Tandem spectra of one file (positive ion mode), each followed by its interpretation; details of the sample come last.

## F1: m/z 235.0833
97.0292 40 C5H5O2+ loss of C4H10O5
101.0238 28 C4H5O3+ loss of C5H10O4
115.0396 91 C5H7O3+ loss of C4H8O4
116.0431 4
125.0241 100 C6H5O3+ loss of C3H10O4
126.0270 5
129.0555 10 C6H9O3+ loss of C3H6O4
143.0348 11 C6H7O4+ loss of C3H8O3
153.0196 13 C7H5O4+ loss of C2H10O3
171.0305 19
Best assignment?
C9H15O7+; most likely C9H14O7 as [M+H]+. No structure assigned. Eluted at 155 s.

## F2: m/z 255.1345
84.0809 8 C5H10N+ loss of C7H9NO4
94.0659 6 C6H8N+ loss of C6H11NO4
120.0813 7 C8H10N+ loss of C4H9NO4
132.0791 5 C9H10N+ loss of C3H9NO4
133.0887 11
134.0941 6
148.1123 100 C10H14N+ loss of C2H5NO4
149.1156 13
158.0974 10 C11H12N+ loss of CH7NO4
175.1231 20 C11H15N2+ loss of CH4O4
Annotation?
C12H19N2O4+; most likely C12H18N2O4 as [M+H]+. No structure assigned. Eluted at 61 s.
Possible structures for C12H18N2O4 [M+H]+ (probability): pyrraline, NC(CCCCn1c(C=O)ccc1CO)C(=O)O: 30%; something else: 70%

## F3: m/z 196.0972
94.0647 24 C6H8N+ loss of C4H6O3
106.0656 6
122.0602 26 C7H8NO+ loss of C3H6O2
150.0556 100 C8H8NO2+ loss of C2H6O
151.0592 5
Identity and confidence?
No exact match. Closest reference: benzocaine, CCOC(=O)c1ccc(N)cc1 ([M+H]+ 166.0863), shifted by +30.0106 (+CH2O). Ion C10H14NO3+, neutral C10H13NO3. The scaffold is a hypothesis. Eluted at 55 s.

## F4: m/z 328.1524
86.0966 10 C5H12N+
104.1065 24 C5H14NO+
125.0001 20 C2H6O4P+
145.0862 13 C7H13O3+ loss of C5H14NO4P
184.0735 100 C5H15NO4P+ loss of C7H12O3
328.1534 5 C12H27NO7P+ precursor
Identity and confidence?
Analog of LPC 10:0; mass difference -84.0939, -C6H12. That gives C12H26NO7P ([M+H]+). Likely change: C6H12 fewer (shorter chain). The link is tentative. Eluted at 53 s.

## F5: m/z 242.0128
122.0577 4
132.9597 6 C3HO4S+ loss of C6H7NO
144.0442 31 C9H6NO+ loss of H2O4S
145.0470 4
162.0553 100 C9H8NO2+ loss of SO3
163.0583 8
164.0701 16
174.9686 4 C5H3O5S+ loss of C4H5N
186.9691 6
234.9914 5
Which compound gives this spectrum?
C9H8NO5S+; most likely C9H7NO5S as [M+H]+. No structure assigned. Eluted at 60 s.
Possible structures for C9H7NO5S [M+H]+ (probability): 2,8-Quinolinediol 2-sulfate, O=S(=O)(O)Oc1ccc2cccc(O)c2n1: 10%; O=S(=O)(O)Oc1cc(O)c2ccccc2n1 (in silico): 3%; something else: 87%

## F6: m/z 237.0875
94.0649 10 C6H8N+ loss of C5H5NO4
118.0652 58 C8H8N+ loss of C3H5NO4
120.0444 20 C7H6NO+ loss of C4H7NO3
132.0450 19 C8H6NO+ loss of C3H7NO3
136.0757 40 C8H10NO+ loss of C3H3NO3
137.0596 13
146.0601 100 C9H8NO+ loss of C2H5NO3
147.0628 8
148.0391 13 C8H6NO2+ loss of C3H7NO2
174.0550 27 C10H8NO2+ loss of CH5NO2
Identity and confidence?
Tentative: Formylkynurenine (C11H12N2O4, [M+H]+), NC(CC(=O)c1ccccc1NC=O)C(=O)O, or a close isomer. Eluted at 46 s.

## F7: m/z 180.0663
77.0392 13 C6H5+ loss of C3H5NO3
95.0496 23 C6H7O+ loss of C3H3NO2
105.0346 100 C7H5O+ loss of C2H5NO2
Identity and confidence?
The ion is C9H10NO3+. Likely class: Benzene and substituted derivatives. Eluted at 129 s.

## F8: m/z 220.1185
70.0293 14 C3H4NO+ loss of C6H14O4
90.0550 37 C3H8NO2+ loss of C6H10O3
95.0492 28 C6H7O+ loss of C3H11NO4
96.0809 16 C6H10N+ loss of C3H8O5
98.0235 50 C4H4NO2+ loss of C5H14O3
116.0340 13 C4H6NO3+ loss of C5H12O2
124.0758 100 C7H10NO+ loss of C2H8O4
142.0864 33 C7H12NO2+ loss of C2H6O3
184.0977 27 C9H14NO3+ loss of 2 H2O
202.1077 23 C9H16NO4+ loss of H2O
Best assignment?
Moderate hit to pantothenic acid, CC(C)(CO)C(O)C(=O)NCCC(=O)O; C9H17NO5 as [M+H]+. The formula is firmer than the structure. Eluted at 51 s.

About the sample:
Source given for the study: food metagenome
Mass spectrometer: maXis
Preparation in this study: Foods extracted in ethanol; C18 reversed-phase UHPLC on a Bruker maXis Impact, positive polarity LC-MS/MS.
Run details: method: C18 RP-UHPLC, positive mode, maXis Impact; extract: ethanol; dose: 1x dilution; material: food
Study: FOOD Project - Plate 1
